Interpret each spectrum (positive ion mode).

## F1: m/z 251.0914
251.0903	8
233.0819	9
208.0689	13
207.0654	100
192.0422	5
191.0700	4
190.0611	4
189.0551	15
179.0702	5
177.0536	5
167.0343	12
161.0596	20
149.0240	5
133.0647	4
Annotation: C13H15O5+; most likely C13H14O5 as [M+H]+. No structure assigned. Likely class: Benzopyrans. Retention time: 2.7 min.
Candidates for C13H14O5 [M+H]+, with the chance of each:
2-(2'-hydroxypropyl)-5-methyl-7,8-dihydroxy-chromone, Cc1cc(O)c(O)c2oc(CC(C)O)cc(=O)c12 0.24
not listed 0.76
Peaks:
133.0647 C9H9O+
149.0240 C8H5O3+
161.0596 C10H9O2+
167.0343 C8H7O4+
177.0536 C10H9O3+
179.0702 C10H11O3+
189.0551 C11H9O3+
191.0700 C11H11O3+
207.0654 C11H11O4+
251.0903 C13H15O5+ (precursor)

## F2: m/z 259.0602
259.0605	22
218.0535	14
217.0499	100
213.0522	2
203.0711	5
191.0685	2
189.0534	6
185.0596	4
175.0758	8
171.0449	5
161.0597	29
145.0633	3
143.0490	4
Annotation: C14H11O5+; most likely C14H10O5 as [M+H]+. No structure assigned. Retention time: 3.5 min.
Candidates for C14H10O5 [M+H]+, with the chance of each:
8,10-dihydroxy-5-methylbenzo[h]chromene-2,4-dione, Cc1cc2cc(O)cc(O)c2c2c1C(=O)CC(=O)O2 0.30
not listed 0.70
Peaks:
161.0597 C10H9O2+
171.0449 C11H7O2+
175.0758 C11H11O2+
185.0596 C12H9O2+
217.0499 C12H9O4+
259.0605 C14H11O5+ (precursor)

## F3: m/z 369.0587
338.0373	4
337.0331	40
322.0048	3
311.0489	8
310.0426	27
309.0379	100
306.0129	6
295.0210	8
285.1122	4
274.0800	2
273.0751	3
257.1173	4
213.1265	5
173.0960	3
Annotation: C17H14NaO8+; most likely C17H14O8 as [M+Na]+. No structure assigned. Retention time: 3.6 min.
Candidates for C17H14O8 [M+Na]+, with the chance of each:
COC(=O)c1cc(O)c2c(c1OC(C)=O)C(=O)C1=C(CC(C)O1)C2=O 0.09
COC(=O)C1(c2c(OC)oc3cccc(O)c3c2=O)OC=C(C)C1=O 0.07
Brocaenol B, COC(=O)C12Oc3cccc(O)c3C(=O)C1=C(OC)OC=C(C)C2=O 0.05
not listed 0.79
Peaks:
295.0210 C14H8NaO6+
309.0379 C17H9O6+

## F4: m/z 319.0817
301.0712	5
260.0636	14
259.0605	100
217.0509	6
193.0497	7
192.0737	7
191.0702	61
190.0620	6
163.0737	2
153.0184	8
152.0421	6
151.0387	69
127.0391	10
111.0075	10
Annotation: C16H14O7, seen as [M+H]+. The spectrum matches Octoketide 4b, Cc1cc(O)cc2c1C(=O)CC(O)(Cc1cc(=O)cc(O)o1)O2 (MSI level 2). (Benzopyrans). Retention time: 2.9 min.
Peaks:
111.0075 C5H3O3+ from *c1cc(=O)cc(O)o1
127.0391 C6H7O3+ from *Cc1cc(=O)cc(O)o1
151.0387 C8H7O3+
153.0184 C7H5O4+
191.0702 C11H11O3+
193.0497 C10H9O4+ from *C1(O)CC(=O)c2c(C)cc(O)cc2O1
259.0605 C14H11O5+
301.0712 C16H13O6+

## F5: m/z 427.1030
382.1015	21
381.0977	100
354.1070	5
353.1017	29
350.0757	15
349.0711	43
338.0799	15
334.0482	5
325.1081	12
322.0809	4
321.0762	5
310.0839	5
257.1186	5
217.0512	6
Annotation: C22H19O9+; most likely C22H18O9 as [M+H]+. No structure assigned. Retention time: 3.6 min.
Peaks:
321.0762 C19H13O5+
349.0711 C20H13O6+
353.1017 C20H17O6+
381.0977 C21H17O7+

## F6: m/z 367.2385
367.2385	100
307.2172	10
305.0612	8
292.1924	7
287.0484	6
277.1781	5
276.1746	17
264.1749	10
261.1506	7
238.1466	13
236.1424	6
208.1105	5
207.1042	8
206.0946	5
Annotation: [M+H]+, C23H30N2O2, C=CC(C)(C)c1[nH]c2cccc3c2c1CC1C3C(OC(C)=O)C(C)CN1C, Fumigaclavine C [level 2]. Class: Alkaloids and derivatives > Ergoline and derivatives. Retention time: 3.5 min.
Peaks:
207.1042 C15H13N+•
236.1424 C17H18N+
238.1466 C16H18N2+•
261.1506 C19H19N+•
264.1749 C19H22N+
276.1746 C20H22N+
292.1924 C20H24N2+•
307.2172 C21H27N2+ from *C1C(C)CN(C)C2Cc3c(C(C)(C)C=C)[nH]c4cccc(c34)C12
367.2385 C23H31N2O2+ (precursor)

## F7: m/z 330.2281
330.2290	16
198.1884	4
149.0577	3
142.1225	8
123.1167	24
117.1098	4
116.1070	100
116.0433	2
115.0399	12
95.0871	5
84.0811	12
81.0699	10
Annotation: C17H32NO5+; most likely C17H31NO5 as [M+H]+. No structure assigned. Likely class: Fatty Acyls. Retention time: 2.6 min.
Candidates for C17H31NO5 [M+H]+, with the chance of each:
COCCN1C(C)(C)CC(OC(=O)CCCC(=O)O)CC1(C)C (in silico) 0.09
COCCN1C(C)(C)CC(OC(=O)CCC(=O)OC)CC1(C)C (in silico) 0.06
not listed 0.85
Peaks:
81.0699 C6H9+
84.0811 C5H10N+
116.1070 C6H14NO+
123.1167 C9H15+
142.1225 C8H16NO+
330.2290 C17H32NO5+ (precursor)

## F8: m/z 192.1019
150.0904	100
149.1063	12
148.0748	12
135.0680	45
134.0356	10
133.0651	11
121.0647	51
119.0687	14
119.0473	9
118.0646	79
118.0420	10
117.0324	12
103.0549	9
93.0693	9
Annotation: Composition C11H14NO2+; not identified further. Retention time: 2.8 min.
Peaks:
93.0693 C7H9+
103.0549 C8H7+
117.0324 C8H5O+
118.0420 C8H6O+•
118.0646 C8H8N+
121.0647 C8H9O+
133.0651 C9H9O+
134.0356 C8H6O2+•
135.0680 C8H9NO+•
148.0748 C9H10NO+
150.0904 C9H12NO+

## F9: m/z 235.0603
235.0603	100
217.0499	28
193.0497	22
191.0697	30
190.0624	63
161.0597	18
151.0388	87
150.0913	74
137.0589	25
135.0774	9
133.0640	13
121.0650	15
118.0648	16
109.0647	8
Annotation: C12H11O5+; most likely C12H10O5 as [M+H]+. No structure assigned. Retention time: 2.8 min.
Candidates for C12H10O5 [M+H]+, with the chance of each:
Cc1cc(O)cc2oc(CC(=O)O)cc(=O)c12 (in silico) 0.09
2-(5-hydroxy-7-methyl-2-oxochromen-4-yl)acetic acid, Cc1cc(O)c2c(CC(=O)O)cc(=O)oc2c1 0.05
COc1ccc2c(CC(=O)O)cc(=O)oc2c1 0.03
not listed 0.83
Peaks:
121.0650 C8H9O+
133.0640 C9H9O+
137.0589 C8H9O2+
151.0388 C8H7O3+
161.0597 C10H9O2+
190.0624 C11H10O3+•
191.0697 C11H11O3+
193.0497 C10H9O4+
217.0499 C12H9O4+
235.0603 C12H11O5+ (precursor)

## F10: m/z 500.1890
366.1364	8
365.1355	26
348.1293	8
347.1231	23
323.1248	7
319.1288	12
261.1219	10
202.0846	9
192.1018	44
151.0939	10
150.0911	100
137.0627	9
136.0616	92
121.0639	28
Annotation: C22H26N7O7+; most likely C22H25N7O7 as [M+H]+. No structure assigned. Retention time: 2.7 min.
Candidates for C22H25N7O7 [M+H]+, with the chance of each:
COc1ccc(CC(NC(C)=O)C(=O)NC2C(C(=O)O)OC(n3cnc4c(N)ncnc43)C2O)cc1 (in silico) 0.18
not listed 0.82
Peaks:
121.0639 C8H9O+
136.0616 C5H6N5+
150.0911 C9H12NO+
192.1018 C11H14NO2+
323.1248 C16H15N6O2+
347.1231 C17H19N2O6+
365.1355 C18H17N6O3+

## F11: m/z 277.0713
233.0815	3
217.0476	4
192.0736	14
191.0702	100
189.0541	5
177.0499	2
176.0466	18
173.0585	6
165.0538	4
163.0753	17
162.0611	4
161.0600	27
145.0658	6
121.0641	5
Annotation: C14H13O6+; most likely C14H12O6 as [M+H]+. No structure assigned. Retention time: 2.9 min.
Candidates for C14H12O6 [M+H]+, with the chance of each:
Cc1cc2cc(O)cc(O)c2c(O)c1C(=O)CC(=O)O 0.18
4-(7-hydroxy-5-methyl-4-oxochromen-2-yl)-3-oxobutanoic acid, Cc1cc(O)cc2oc(CC(=O)CC(=O)O)cc(=O)c12 (in silico) 0.15
not listed 0.67
Peaks:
121.0641 C8H9O+
161.0600 C10H9O2+
163.0753 C10H11O2+
165.0538 C9H9O3+
173.0585 C11H9O2+
176.0466 C10H8O3+•
189.0541 C11H9O3+
191.0702 C11H11O3+

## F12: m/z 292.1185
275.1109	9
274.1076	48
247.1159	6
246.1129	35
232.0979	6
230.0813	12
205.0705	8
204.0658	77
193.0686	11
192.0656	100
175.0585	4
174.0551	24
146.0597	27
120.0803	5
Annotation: C15H18NO5+; most likely C15H17NO5 as [M+H]+. No structure assigned. Retention time: 3.4 min.
Peaks:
120.0803 C8H10N+
146.0597 C9H8NO+
174.0551 C10H8NO2+
192.0656 C10H10NO3+
204.0658 C11H10NO3+
230.0813 C13H12NO3+
246.1129 C14H16NO3+
274.1076 C15H16NO4+

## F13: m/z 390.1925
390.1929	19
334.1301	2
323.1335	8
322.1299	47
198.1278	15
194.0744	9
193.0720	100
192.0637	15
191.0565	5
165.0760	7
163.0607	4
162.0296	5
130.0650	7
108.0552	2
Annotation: [M+H]+ of Roquefortine C (C22H23N5O2); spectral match. c1ccc2c(c1)C1(C(C)(C)C=C)CC3C(O)=NC(=Cc4cnc[nH]4)C(=O)N3C1N2. Compound class: Organoheterocyclic compounds / Indoles and derivatives. Retention time: 3.5 min.
Peaks:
108.0552 C5H6N3+
130.0650 C9H8N+
162.0296 C7H4N3O2+
163.0607 C7H7N4O+
165.0760 C7H9N4O+
191.0565 C8H7N4O2+
192.0637 C8H8N4O2+•
193.0720 C8H9N4O2+
198.1278 C14H16N+
322.1299 C17H16N5O2+ from *C12CC3C(O)=NC(=Cc4cnc[nH]4)C(=O)N3C1Nc1ccccc12
334.1301 C18H16N5O2+
390.1929 C22H24N5O2+ (precursor)

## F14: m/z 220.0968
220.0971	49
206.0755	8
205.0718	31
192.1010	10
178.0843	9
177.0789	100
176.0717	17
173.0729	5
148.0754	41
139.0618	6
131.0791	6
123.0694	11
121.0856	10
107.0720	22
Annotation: Composition C12H14NO3+; not identified further. Retention time: 3.1 min.
Peaks:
107.0720 C7H9N+•
148.0754 C9H10NO+
177.0789 C10H11NO2+•
192.1010 C11H14NO2+
220.0971 C12H14NO3+ (precursor)

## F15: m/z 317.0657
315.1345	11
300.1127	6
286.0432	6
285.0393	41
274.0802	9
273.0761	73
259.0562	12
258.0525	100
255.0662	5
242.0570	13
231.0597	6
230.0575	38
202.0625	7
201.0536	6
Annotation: Composition C16H13O7+; not identified further. Retention time: 3.6 min.
Peaks:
201.0536 C12H9O3+
230.0575 C13H10O4+•
242.0570 C14H10O4+•
258.0525 C14H10O5+•
273.0761 C15H13O5+
285.0393 C15H9O6+

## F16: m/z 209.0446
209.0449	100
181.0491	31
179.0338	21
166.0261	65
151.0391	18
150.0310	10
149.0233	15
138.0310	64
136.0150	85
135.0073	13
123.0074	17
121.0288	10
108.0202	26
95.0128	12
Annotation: Composition C10H9O5+; not identified further. Retention time: 3.1 min.
Peaks:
95.0128 C5H3O2+
108.0202 C6H4O2+•
121.0288 C7H5O2+
136.0150 C7H4O3+•
138.0310 C7H6O3+•
149.0233 C8H5O3+
150.0310 C8H6O3+•
151.0391 C8H7O3+
166.0261 C8H6O4+•
179.0338 C9H7O4+
181.0491 C9H9O4+
209.0449 C10H9O5+ (precursor)

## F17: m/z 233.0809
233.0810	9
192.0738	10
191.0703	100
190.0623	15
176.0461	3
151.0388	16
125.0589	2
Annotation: C13H13O4+; most likely C13H12O4 as [M+H]+. No structure assigned. Likely class: Benzopyrans. Retention time: 3.1 min.
Candidates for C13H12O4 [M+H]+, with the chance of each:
Aloesone, CC(=O)Cc1cc(=O)c2c(C)cc(O)cc2o1 0.22
2-acetonyl-5-hydroxy-7-methyl chromone, CC(=O)Cc1cc(=O)c2c(O)cc(C)cc2o1 0.06
not listed 0.72
Peaks:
151.0388 C8H7O3+
190.0623 C11H10O3+•
191.0703 C11H11O3+
233.0810 C13H13O4+ (precursor)

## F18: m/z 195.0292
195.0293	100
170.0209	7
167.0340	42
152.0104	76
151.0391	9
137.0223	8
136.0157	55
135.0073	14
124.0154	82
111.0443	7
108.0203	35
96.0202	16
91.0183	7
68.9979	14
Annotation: Composition C9H7O5+; not identified further. Retention time: 3.3 min.
Peaks:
68.9979 C3HO2+
96.0202 C5H4O2+•
108.0203 C6H4O2+•
111.0443 C6H7O2+
124.0154 C6H4O3+•
136.0157 C7H4O3+•
137.0223 C7H5O3+
151.0391 C8H7O3+
152.0104 C7H4O4+•
167.0340 C8H7O4+
195.0293 C9H7O5+ (precursor)

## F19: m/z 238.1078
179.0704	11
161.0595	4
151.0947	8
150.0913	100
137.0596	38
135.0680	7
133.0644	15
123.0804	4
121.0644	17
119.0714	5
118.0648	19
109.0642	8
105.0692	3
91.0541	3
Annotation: C12H16NO4+; most likely C12H15NO4 as [M+H]+. No structure assigned. Likely class: Carboxylic acids and derivatives. Retention time: 2.8 min.
Candidates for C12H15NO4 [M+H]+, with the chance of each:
N-Acetyl-O-methyltyrosine, COc1ccc(CC(NC(C)=O)C(=O)O)cc1 0.30
not listed 0.70
Peaks:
109.0642 C7H9O+
118.0648 C8H8N+
121.0644 C8H9O+
133.0644 C9H9O+
137.0596 C8H9O2+
150.0913 C9H12NO+
179.0704 C10H11O3+

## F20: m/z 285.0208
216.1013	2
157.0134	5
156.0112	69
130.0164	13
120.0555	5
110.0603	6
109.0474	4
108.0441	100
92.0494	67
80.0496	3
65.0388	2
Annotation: Neutral formula C10H9ClN4O2S ([M+H]+); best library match Sulfachloropyridazine, SMILES Nc1ccc(S(=O)(=O)Nc2ccc(Cl)nn2)cc1. Compound class: Benzenoids / Benzene and substituted derivatives. Retention time: 2.8 min.
Peaks:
65.0388 C5H5+
80.0496 C5H6N+
92.0494 C6H6N+ from *c1ccc(N)cc1
108.0441 C6H6NO+
110.0603 C6H8NO+
120.0555 C6H6N3+
130.0164 C4H5ClN3+ from *Nc1ccc(Cl)nn1
156.0112 C6H6NO2S+ from *S(=O)(=O)c1ccc(N)cc1

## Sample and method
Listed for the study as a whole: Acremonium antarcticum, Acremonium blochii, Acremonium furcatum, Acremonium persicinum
Instrument: impact HD
Preparation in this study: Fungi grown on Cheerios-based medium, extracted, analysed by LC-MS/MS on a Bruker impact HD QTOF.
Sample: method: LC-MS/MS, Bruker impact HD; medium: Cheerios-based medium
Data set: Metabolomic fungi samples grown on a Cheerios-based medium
